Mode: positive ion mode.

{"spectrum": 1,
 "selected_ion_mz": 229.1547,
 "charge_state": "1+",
 "peakList": [[229.1548,308,"C11H21N2O3+ (precursor)"],[211.1059,88],[181.0994,52],[116.0707,999,"C5H10NO2+"],[86.0961,469,"C5H12N+"]]}
-> C11H21N2O3+; most likely C11H20N2O3 as [M+H]+. No structure assigned. Estimated probability 0.95. Eluted at 0.9 min.
Chance of each structure for C11H20N2O3 [M+H]+: H-Ile-Pro-OH, CCC(C)C(N)C(=O)N1CCCC1C(=O)O (0.18); Leucylproline, CC(C)CC(N)C(=O)N1CCCC1C(=O)O (0.14); none of these (0.68)

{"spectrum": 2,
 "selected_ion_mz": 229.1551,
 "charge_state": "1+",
 "peakList": [[229.1549,448,"C11H21N2O3+ (precursor)"],[211.1108,75],[181.0968,91,"C9H13N2O2+"],[145.9285,48],[117.0737,47],[116.0698,999,"C5H10NO2+"],[86.0958,742,"C5H12N+"]]}
-> C11H21N2O3+; most likely C11H20N2O3 as [M+H]+. No structure assigned. Estimated probability 0.95. Eluted at 0.9 min.
Chance of each structure for C11H20N2O3 [M+H]+: H-Ile-Pro-OH, CCC(C)C(N)C(=O)N1CCCC1C(=O)O (0.18); Leucylproline, CC(C)CC(N)C(=O)N1CCCC1C(=O)O (0.14); none of these (0.68)

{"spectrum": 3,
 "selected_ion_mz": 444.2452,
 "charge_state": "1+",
 "peakList": [[442.2707,47],[245.1370,137,"C12H21O5+"],[244.1295,999,"C10H18N3O4+"],[230.1125,188,"C9H16N3O4+"],[201.1224,57,"C9H17N2O3+"],[173.1276,62,"C8H17N2O2+"],[147.0756,109,"C5H11N2O3+"],[130.0473,44],[86.0949,65]]}
-> C19H34N5O7+; most likely C19H33N5O7 as [M+H]+. No structure assigned. Estimated probability 0.93. Eluted at 0.9 min.
Chance of each structure for C19H33N5O7 [M+H]+: CCC(C)C(NC(=O)C(N)CO)C(=O)N1CCCC1C(=O)NC(CCC(N)=O)C(=O)O (in silico) (0.09); CC(C)CC(NC(=O)C(N)CO)C(=O)N1CCCC1C(=O)NC(CCC(N)=O)C(=O)O (in silico) (0.06); none of these (0.85)

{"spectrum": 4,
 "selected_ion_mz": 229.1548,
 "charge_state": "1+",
 "peakList": [[229.1548,407,"C11H21N2O3+ (precursor)"],[216.0738,47],[211.1069,122],[186.9566,79],[181.0977,49,"C9H13N2O2+"],[156.0779,56],[116.0700,999,"C5H10NO2+"],[86.0958,478,"C5H12N+"]]}
-> C11H21N2O3+; most likely C11H20N2O3 as [M+H]+. No structure assigned. Estimated probability 0.93. Eluted at 0.9 min.
Chance of each structure for C11H20N2O3 [M+H]+: H-Ile-Pro-OH, CCC(C)C(N)C(=O)N1CCCC1C(=O)O (0.14); Leucylproline, CC(C)CC(N)C(=O)N1CCCC1C(=O)O (0.09); none of these (0.77)

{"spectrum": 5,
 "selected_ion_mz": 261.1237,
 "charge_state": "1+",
 "peakList": [[261.1239,999,"C14H17N2O3+ (precursor)"],[233.1298,45,"C13H17N2O2+"],[197.1298,71],[156.0856,26],[155.0810,94,"C7H11N2O2+"],[154.0728,60,"C7H10N2O2+•"],[153.0654,21,"C7H9N2O2+"],[147.0431,33,"C9H7O2+"],[137.0750,34],[136.0753,386,"C8H10NO+"],[119.0488,22,"C8H7O+"],[107.0488,183,"C7H7O+"],[98.0595,49,"C5H8NO+"],[86.0602,19]]}
-> Tentative: cyclo(tyrosyl-prolyl) (C14H16N2O3, [M+H]+), O=C1C(Cc2ccc(O)cc2)N=C(O)C2CCCN12, or a close isomer. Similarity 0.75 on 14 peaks. Eluted at 1.3 min.

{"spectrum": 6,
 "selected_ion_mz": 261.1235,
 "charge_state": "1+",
 "peakList": [[261.1234,999,"C14H17N2O3+ (precursor)"],[233.1288,54,"C13H17N2O2+"],[197.1283,62],[155.0807,65,"C7H11N2O2+"],[154.0742,47,"C7H10N2O2+•"],[147.0453,37],[137.0786,24],[136.0755,396,"C8H10NO+"],[119.0483,19,"C8H7O+"],[113.0710,25,"C5H9N2O+"],[107.0482,176,"C7H7O+"],[98.0597,47,"C5H8NO+"]]}
-> Formula C14H16N2O3, ion [M+H]+. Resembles cyclo(tyrosyl-prolyl) (O=C1C(Cc2ccc(O)cc2)N=C(O)C2CCCN12) but not peak for peak; possibly an isomer. Eluted at 1.4 min.

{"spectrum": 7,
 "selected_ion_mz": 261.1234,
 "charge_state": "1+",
 "peakList": [[261.1238,999,"C14H17N2O3+ (precursor)"],[233.1284,74,"C13H17N2O2+"],[197.1273,51],[155.0812,71,"C7H11N2O2+"],[154.0742,89,"C7H10N2O2+•"],[147.0428,19,"C9H7O2+"],[137.0789,38],[136.0755,408,"C8H10NO+"],[119.0483,21,"C8H7O+"],[113.0704,19,"C5H9N2O+"],[107.0493,184,"C7H7O+"],[98.0598,60,"C5H8NO+"]]}
-> C14H16N2O3, [M+H]+: cyclo(tyrosyl-prolyl) or an isomer (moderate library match). O=C1C(Cc2ccc(O)cc2)N=C(O)C2CCCN12. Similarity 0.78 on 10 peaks. Eluted at 1.4 min.

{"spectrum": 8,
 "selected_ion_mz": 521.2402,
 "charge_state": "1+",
 "peakList": [[262.1241,193],[261.1230,999,"C14H17N2O3+"],[233.1278,52,"C13H17N2O2+"],[155.0796,84],[154.0726,74],[136.0750,253,"C8H10NO+"],[107.0501,117,"C7H7O+"]]}
-> Composition C28H33N4O6+; not identified further. Estimated probability 1.00. Eluted at 1.4 min.

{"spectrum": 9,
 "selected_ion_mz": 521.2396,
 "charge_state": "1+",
 "peakList": [[262.1257,106],[261.1226,999,"C14H17N2O3+"],[154.0745,49],[136.0746,209,"C8H10NO+"]]}
-> Composition C28H33N4O6+; not identified further. Likely class: Carboxylic acids and derivatives. Estimated probability 1.00. Eluted at 1.4 min.

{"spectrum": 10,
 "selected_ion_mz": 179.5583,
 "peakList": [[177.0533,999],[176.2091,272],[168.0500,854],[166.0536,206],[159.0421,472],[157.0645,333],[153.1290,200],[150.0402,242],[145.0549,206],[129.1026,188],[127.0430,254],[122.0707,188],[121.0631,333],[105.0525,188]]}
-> Unknown. Eluted at 1.5 min.

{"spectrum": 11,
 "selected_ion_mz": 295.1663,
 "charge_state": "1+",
 "peakList": [[295.1673,68,"C15H23N2O4+ (precursor)"],[248.1624,41],[187.1196,51],[157.9790,44],[137.0788,114],[136.0752,999,"C8H10NO+"],[132.1019,51,"C6H14NO2+"],[129.1004,58],[121.0595,61,"C3H9N2O3+"],[119.0502,244,"C8H7O+"],[112.0659,43],[100.0823,41],[91.0513,66,"C2H7N2O2+"],[86.0955,74,"C5H12N+"]]}
-> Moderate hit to H-Tyr-Leu-OH, Oc1ccc(CC(N)C(=O)NC(CC(C)C)C(=O)O)cc1; C15H22N2O4 as [M+H]+. The formula is firmer than the structure. Alternative with the same formula: H-Tyr-Ile-OH (CCC(C)C(NC(=O)C(N)Cc1ccc(O)cc1)C(=O)O). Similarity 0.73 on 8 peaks. Eluted at 1.6 min.

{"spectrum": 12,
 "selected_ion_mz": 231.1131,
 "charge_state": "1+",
 "peakList": [[231.1153,278],[214.0863,395,"C13H12NO2+"],[188.0709,166,"C11H10NO2+"],[173.1124,45],[167.0722,61],[159.0956,88],[158.0970,999,"C11H12N+"],[144.0791,86],[143.0733,113,"C10H9N+•"],[130.0657,51,"C9H8N+"],[86.0960,141]]}
-> Formula C13H14N2O2, ion [M+H]+. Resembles Tetrahydroharman-3-carboxylic acid (CC1NC(C(=O)O)Cc2c1[nH]c1ccccc21) but not peak for peak; possibly an isomer. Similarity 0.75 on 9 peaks. Eluted at 1.6 min.

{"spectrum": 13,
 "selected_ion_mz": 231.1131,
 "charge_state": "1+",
 "peakList": [[231.1146,522,"C13H15N2O2+ (precursor)"],[214.0855,731,"C13H12NO2+"],[188.0701,425,"C11H10NO2+"],[168.0810,122,"C12H10N+"],[167.0722,87],[159.1038,67],[159.0851,65],[158.0967,999,"C11H12N+"],[157.0878,140,"C11H11N+•"],[156.0758,86],[154.0517,79],[144.0739,75],[143.0703,271],[130.0647,144,"C9H8N+"]]}
-> Formula C13H14N2O2, ion [M+H]+. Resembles Tetrahydroharman-3-carboxylic acid (CC1NC(C(=O)O)Cc2c1[nH]c1ccccc21) but not peak for peak; possibly an isomer. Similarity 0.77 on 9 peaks. Eluted at 1.6 min.

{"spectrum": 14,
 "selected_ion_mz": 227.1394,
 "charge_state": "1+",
 "peakList": [[227.1391,999,"C11H19N2O3+ (precursor)"],[199.1441,35,"C10H19N2O2+"],[182.1154,12],[181.0950,25],[170.0643,15],[153.1363,16],[136.1124,19,"C9H14N+"],[129.1007,16],[120.0811,9,"C8H10N+"],[115.0585,7],[114.0907,17,"C6H12NO+"],[114.0537,51,"C5H8NO2+"],[86.0966,118,"C5H12N+"],[86.0607,59,"C4H8NO+"]]}
-> C11H19N2O3+; most likely C11H18N2O3 as [M+H]+. No structure assigned. Estimated probability 0.97. Eluted at 1.7 min.
Chance of each structure for C11H18N2O3 [M+H]+: cyclo(L-Leu-L-4-Hyp), CC(C)CC1NC(=O)C2CC(O)CN2C1=O (0.16); CCC(C)C1NC(=O)C2CC(O)CN2C1=O (0.13); CC(C)CC1NC(=O)C2C(O)CCN2C1=O (0.10); CCC(C)C1NC(=O)C2C(O)CCN2C1=O (0.09); CCC(C)C1NC(=O)C2CCC(O)N2C1=O (0.05); none of these (0.47)

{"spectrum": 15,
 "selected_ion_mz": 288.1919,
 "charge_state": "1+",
 "peakList": [[175.1065,166,"C7H15N2O3+"],[171.1134,203,"C8H15N2O2+"],[157.0968,70,"C7H13N2O2+"],[143.1171,79,"C7H15N2O+"],[131.0707,50,"C6H11O3+"],[130.0636,111],[129.1024,248,"C6H13N2O+"],[118.0841,85],[86.0959,999,"C5H12N+"]]}
-> C13H26N3O4+; most likely C13H25N3O4 as [M+H]+. No structure assigned. Estimated probability 0.96. Eluted at 2.0 min.
Chance of each structure for C13H25N3O4 [M+H]+: Gly-Val-Leu, CC(C)CC(NC(=O)C(NC(=O)CN)C(C)C)C(=O)O (0.10); Gly-Leu-Val, CC(C)CC(NC(=O)CN)C(=O)NC(C(=O)O)C(C)C (0.08); Leu-Gly-Val, CC(C)CC(N)C(=O)NCC(=O)NC(C(=O)O)C(C)C (0.07); Gly-Ile-Val, CCC(C)C(NC(=O)CN)C(=O)NC(C(=O)O)C(C)C (0.06); Gly-Val-Ile, CCC(C)C(NC(=O)C(NC(=O)CN)C(C)C)C(=O)O (0.05); none of these (0.64)

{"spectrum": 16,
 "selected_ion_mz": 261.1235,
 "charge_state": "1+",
 "peakList": [[261.1230,895,"C14H17N2O3+ (precursor)"],[243.1149,66],[233.1272,81,"C13H17N2O2+"],[216.1199,72],[215.1190,270,"C13H15N2O+"],[187.1227,107,"C12H15N2+"],[170.0973,69,"C12H12N+"],[170.0683,70],[160.1111,131,"C11H14N+"],[129.1010,86,"C6H13N2O+"],[121.0829,82],[120.0807,999,"C8H10N+"],[116.0709,114,"C5H10NO2+"],[86.0590,216,"C4H8NO+"]]}
-> Composition C14H17N2O3+; not identified further. Estimated probability 1.00. Eluted at 2.3 min.

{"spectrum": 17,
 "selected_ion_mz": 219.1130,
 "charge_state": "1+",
 "peakList": [[219.1132,487,"C12H15N2O2+ (precursor)"],[209.1418,52],[191.1174,106,"C11H15N2O+"],[174.0941,83],[146.0957,87,"C10H12N+"],[128.0584,77],[121.0807,45],[120.0810,999,"C8H10N+"],[105.0691,54,"C8H9+"],[103.0520,52]]}
-> C12H15N2O2+; most likely C12H14N2O2 as [M+H]+. No structure assigned. Estimated probability 0.97. Eluted at 2.3 min.
Chance of each structure for C12H14N2O2 [M+H]+: Cyclo(L-Phe-Ala), CC1NC(=O)C(Cc2ccccc2)NC1=O (0.45); none of these (0.55)

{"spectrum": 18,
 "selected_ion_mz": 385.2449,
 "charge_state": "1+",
 "peakList": [[385.2447,96,"C18H33N4O5+ (precursor)"],[273.1639,40],[272.1604,339,"C12H22N3O4+"],[216.1420,88],[215.1391,999,"C10H19N2O3+"],[169.1338,40,"C9H17N2O+"],[155.0814,96,"C7H11N2O2+"],[127.0865,127,"C6H11N2O+"],[86.0958,93,"C5H12N+"]]}
-> C18H33N4O5+; most likely C18H32N4O5 as [M+H]+. No structure assigned. Estimated probability 0.99. Eluted at 2.3 min.
Chance of each structure for C18H32N4O5 [M+H]+: CCC(C)C(N)C(=O)NCC(=O)N1CCCC1C(=O)NC(C(=O)O)C(C)C (in silico) (0.11); CC(C)CC(N)C(=O)NCC(=O)N1CCCC1C(=O)NC(C(=O)O)C(C)C (in silico) (0.11); none of these (0.78)

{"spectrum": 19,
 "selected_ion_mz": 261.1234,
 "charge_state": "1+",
 "peakList": [[261.1234,999,"C14H17N2O3+ (precursor)"],[233.1297,52,"C13H17N2O2+"],[170.0943,35],[170.0680,338,"C7H10N2O3+•"],[136.0743,33],[131.0455,32,"C4H7N2O3+"],[121.0834,74],[120.0802,696,"C8H10N+"],[114.0537,80,"C5H8NO2+"],[86.0951,29],[86.0594,264]]}
-> [M+H]+ of C14H16N2O3. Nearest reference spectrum cyclo(Phe-4-Hyp), O=C1NC(Cc2ccccc2)C(=O)N2CC(O)CC12; the fit is partial, so an isomer is as likely. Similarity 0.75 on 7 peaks. Eluted at 2.3 min.

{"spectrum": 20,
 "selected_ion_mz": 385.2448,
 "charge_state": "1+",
 "peakList": [[385.2466,113,"C18H33N4O5+ (precursor)"],[272.1603,354,"C12H22N3O4+"],[216.1424,87],[215.1391,999,"C10H19N2O3+"],[155.0813,84,"C7H11N2O2+"],[127.0866,83,"C6H11N2O+"],[86.0963,67,"C5H12N+"]]}
-> C18H33N4O5+; most likely C18H32N4O5 as [M+H]+. No structure assigned. Estimated probability 0.99. Eluted at 2.3 min.
Chance of each structure for C18H32N4O5 [M+H]+: CCC(C)C(N)C(=O)NCC(=O)N1CCCC1C(=O)NC(C(=O)O)C(C)C (in silico) (0.11); CC(C)CC(N)C(=O)NCC(=O)N1CCCC1C(=O)NC(C(=O)O)C(C)C (in silico) (0.11); none of these (0.78)

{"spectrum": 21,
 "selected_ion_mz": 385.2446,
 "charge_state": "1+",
 "peakList": [[385.2443,84,"C18H33N4O5+ (precursor)"],[273.1654,60],[272.1592,288,"C12H22N3O4+"],[216.1448,60],[215.1387,999,"C10H19N2O3+"],[171.1111,47],[169.1333,47,"C9H17N2O+"],[155.0818,86,"C7H11N2O2+"],[127.0863,152,"C6H11N2O+"],[120.0794,70],[86.0962,139,"C5H12N+"],[84.0802,58,"C5H10N+"]]}
-> C18H33N4O5+; most likely C18H32N4O5 as [M+H]+. No structure assigned. Estimated probability 0.96. Eluted at 2.4 min.
Chance of each structure for C18H32N4O5 [M+H]+: CCC(C)C(N)C(=O)NCC(=O)N1CCCC1C(=O)NC(C(=O)O)C(C)C (in silico) (0.11); CC(C)CC(N)C(=O)NCC(=O)N1CCCC1C(=O)NC(C(=O)O)C(C)C (in silico) (0.11); none of these (0.78)

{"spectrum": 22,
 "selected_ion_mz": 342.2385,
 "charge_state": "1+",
 "peakList": [[342.2402,169,"C17H32N3O4+ (precursor)"],[230.1571,104],[229.1547,999,"C11H21N2O3+"],[227.1720,53],[211.1446,122,"C11H19N2O2+"],[199.1792,54,"C11H23N2O+"],[183.1490,80,"C10H19N2O+"],[86.0962,241,"C5H12N+"]]}
-> diprotin A, CCC(C)C(N)C(=O)N1CCCC1C(=O)NC(C(=O)O)C(C)CC or a close isomer (C17H31N3O4, [M+H]+). Estimated probability 0.94. Eluted at 2.4 min.
Chance of each structure for C17H31N3O4 [M+H]+: diprotin A, CCC(C)C(N)C(=O)N1CCCC1C(=O)NC(C(=O)O)C(C)CC (0.33); Leu-Pro-Ile, CCC(C)C(NC(=O)C1CCCN1C(=O)C(N)CC(C)C)C(=O)O (0.06); Ile-Pro-Leu, CCC(C)C(N)C(=O)N1CCCC1C(=O)NC(CC(C)C)C(=O)O (0.04); Leu-Pro-Leu, CC(C)CC(N)C(=O)N1CCCC1C(=O)NC(CC(C)C)C(=O)O (0.03); none of these (0.54)

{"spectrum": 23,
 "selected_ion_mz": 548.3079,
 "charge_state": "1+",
 "peakList": [[287.1790,142],[286.1758,999,"C13H24N3O4+"],[263.1364,62],[244.1293,53,"C10H18N3O4+"],[235.1425,94],[211.1430,168,"C11H19N2O2+"],[183.1488,153,"C10H19N2O+"],[171.0788,45],[143.1175,56,"C7H15N2O+"],[136.0751,269,"C8H10NO+"],[129.0996,61],[120.0765,73,"C3H10N3O2+"],[110.0704,54,"C5H8N3+"],[86.0962,171,"C5H12N+"]]}
-> C27H42N5O7+; most likely C27H41N5O7 as [M+H]+. No structure assigned. Likely class: Polypeptides. Estimated probability 0.97. Eluted at 2.5 min.
Chance of each structure for C27H41N5O7 [M+H]+: CC(C)CC(NC(=O)C1CCCN1C(=O)C(NC(=O)C(N)Cc1ccc(O)cc1)C(C)C)C(=O)NCC(=O)O (in silico) (0.10); CCC(C)C(NC(=O)C1CCCN1C(=O)C(NC(=O)C(N)Cc1ccc(O)cc1)C(C)C)C(=O)NCC(=O)O (in silico) (0.05); none of these (0.85)

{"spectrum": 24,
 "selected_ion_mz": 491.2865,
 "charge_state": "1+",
 "peakList": [[235.1436,109,"C13H19N2O2+"],[230.1575,107],[229.1547,999,"C11H21N2O3+"],[136.0754,185,"C8H10NO+"]]}
-> Composition C25H39N4O6+; not identified further. Likely class: Carboxylic acids and derivatives. Estimated probability 0.99. Eluted at 2.5 min.

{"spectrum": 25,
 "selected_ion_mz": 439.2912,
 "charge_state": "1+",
 "peakList": [[439.2914,855,"C22H39N4O5+ (precursor)"],[326.2080,428,"C16H28N3O4+"],[324.2295,462],[229.1553,381,"C11H21N2O3+"],[225.1601,145,"C12H21N2O2+"],[215.1405,197,"C13H17N3+•"],[211.1442,999,"C11H19N2O2+"],[183.1478,625,"C10H19N2O+"],[155.0790,146],[127.0853,166,"C6H11N2O+"],[120.0795,185,"C8H10N+"],[116.0704,380,"C5H10NO2+"],[86.0965,536,"C5H12N+"],[84.0793,214]]}
-> C22H39N4O5+; most likely C22H38N4O5 as [M+H]+. No structure assigned. Estimated probability 0.94. Eluted at 2.6 min.

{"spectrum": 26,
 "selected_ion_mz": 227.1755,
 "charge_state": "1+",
 "peakList": [[227.1762,999,"C12H23N2O2+ (precursor)"],[199.1794,185,"C11H23N2O+"],[182.1532,154,"C11H20NO+"],[154.1592,320,"C10H20N+"],[114.0897,80],[97.0641,26,"C6H9O+"],[87.1008,36],[86.0959,642,"C5H12N+"]]}
-> C12H23N2O2+; most likely C12H22N2O2 as [M+H]+. No structure assigned. Likely class: Carboxylic acids and derivatives. Estimated probability 0.97. Eluted at 2.8 min.
Chance of each structure for C12H22N2O2 [M+H]+: Cyclo(L-leucyl-leucyl), CC(C)CC1NC(=O)C(CC(C)C)NC1=O (0.51); Cyclo-(Leu-Ile), CCC(C)C1N=C(O)C(CC(C)C)N=C1O (0.04); none of these (0.45)

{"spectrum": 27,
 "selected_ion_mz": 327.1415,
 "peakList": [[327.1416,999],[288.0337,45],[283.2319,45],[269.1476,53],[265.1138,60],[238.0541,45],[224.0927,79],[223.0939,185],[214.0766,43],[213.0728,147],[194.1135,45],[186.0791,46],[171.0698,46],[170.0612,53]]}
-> No confident match or formula. Eluted at 3.1 min.

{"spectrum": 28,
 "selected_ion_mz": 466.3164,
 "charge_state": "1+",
 "peakList": [[431.2959,74],[430.2954,292,"C26H40NO4+"],[413.2880,312],[412.2848,999,"C26H38NO3+"],[338.2623,96],[337.2526,368,"C24H33O+"],[319.2422,60,"C24H31+"],[227.1412,50,"C16H19O+"],[209.1264,80],[183.1144,79],[159.1122,46],[158.0804,98,"C7H12NO3+"],[157.1032,47],[76.0389,69]]}
-> [M+H]+ of C26H43NO6. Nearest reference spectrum glycocholic acid, OC(=O)CNC(=O)CCC(C)C1CCC2C3C(O)CC4CC(O)CCC4(C)C3CC(O)C12C; the fit is partial, so an isomer is as likely. Eluted at 3.2 min.

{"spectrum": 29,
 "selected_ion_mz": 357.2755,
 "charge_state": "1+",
 "peakList": [[357.2747,182,"C19H37N2O4+ (precursor)"],[340.2571,112],[339.2655,349,"C19H35N2O3+"],[321.2525,196,"C19H33N2O2+"],[319.2432,133],[300.1567,126],[283.1001,105],[255.9980,119],[143.0828,98],[115.0855,999,"C5H11N2O+"],[115.0517,126],[87.0932,98],[81.0673,147],[79.0539,98,"C6H7+"]]}
-> Composition C19H37N2O4+; not identified further. Estimated probability 0.94. Eluted at 3.2 min.

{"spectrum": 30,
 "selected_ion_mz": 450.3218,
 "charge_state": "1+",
 "peakList": [[433.3179,57],[432.3161,141],[415.3057,189],[414.3015,999,"C26H40NO3+"],[340.2726,46],[339.2687,129,"C24H35O+"],[252.1544,50],[201.1692,96],[177.1271,51,"C12H17O+"],[159.1165,45,"C12H15+"],[158.0807,53,"C7H12NO3+"],[133.1043,58],[109.0932,47],[93.0672,45]]}
-> Glycoursodeoxycholic acid, CC(CCC(=O)NCC(=O)O)C1CCC2C3C(O)CC4CC(O)CCC4(C)C3CCC12C or a close isomer (C26H43NO5, [M+H]+). Likely class: Steroids and steroid derivatives. Estimated probability 0.93. Eluted at 3.2 min.

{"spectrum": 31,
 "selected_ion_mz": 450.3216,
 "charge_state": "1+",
 "peakList": [[433.3189,53],[432.3143,102],[416.2996,50],[415.3030,259],[414.3011,999,"C26H40NO3+"],[340.2751,53],[339.2674,235,"C24H35O+"],[321.2583,42,"C24H33+"],[201.1655,80],[175.1450,72],[161.1321,58,"C12H17+"],[158.0806,95,"C7H12NO3+"],[149.1327,41],[76.0390,57]]}
-> Formula C26H43NO5, ion [M+H]+. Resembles Glycoursodeoxycholic acid (CC(CCC(=O)NCC(=O)O)C1CCC2C3C(O)CC4CC(O)CCC4(C)C3CCC12C) but not peak for peak; possibly an isomer. The isomer glycodeoxycholic acid (CC(CCC(=O)NCC(=O)O)C1CCC2C3CCC4CC(O)CCC4(C)C3CC(O)C12C) fits about as well. Eluted at 3.2 min.

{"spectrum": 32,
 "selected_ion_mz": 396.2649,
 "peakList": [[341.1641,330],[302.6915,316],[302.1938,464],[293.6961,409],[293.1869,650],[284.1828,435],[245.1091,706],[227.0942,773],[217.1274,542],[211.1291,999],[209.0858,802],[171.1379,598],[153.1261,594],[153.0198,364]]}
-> No confident match or formula. Eluted at 3.3 min.

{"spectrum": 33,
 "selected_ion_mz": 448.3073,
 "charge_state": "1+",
 "peakList": [[431.3009,346],[430.2971,728,"C26H40NO4+"],[373.2789,123],[356.2678,189],[355.2646,999,"C24H35O2+"],[338.2585,108],[337.2570,393],[319.2459,95,"C17H35O5+"],[199.1470,118,"C15H19+"],[177.1247,95],[175.1112,144,"C12H15O+"],[161.1336,146],[85.0640,115,"C5H9O+"],[76.0379,314]]}
-> C26H42NO5+; most likely C26H41NO5 as [M+H]+. No structure assigned. Likely class: Steroids and steroid derivatives. Estimated probability 0.92. Eluted at 3.3 min.
Chance of each structure for C26H41NO5 [M+H]+: 7-oxo-glycolithocholate, CC(CCC(=O)NCC(=O)O)C1CCC2C3C(=O)CC4CC(O)CCC4(C)C3CCC12C (0.13); CC(CCC(=O)NCC(=O)O)C1CCC2C3CC(=O)C4CC(O)CCC4(C)C3CCC12C (in silico) (0.04); none of these (0.83)

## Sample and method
Source given for the study: Homo sapiens
Mass spectrometer: maXis
Study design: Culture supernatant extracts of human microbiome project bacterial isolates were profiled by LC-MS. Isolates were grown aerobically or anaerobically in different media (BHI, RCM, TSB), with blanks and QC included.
Material: culture supernatant
Strain: Achromobacter xylosoxidans C54
Setting: aerobic
Extract: SPE, 100% methanol elution
Medium: reinforced clostridial medium
Method: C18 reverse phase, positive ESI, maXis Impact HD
Dataset: HMP cultures full set
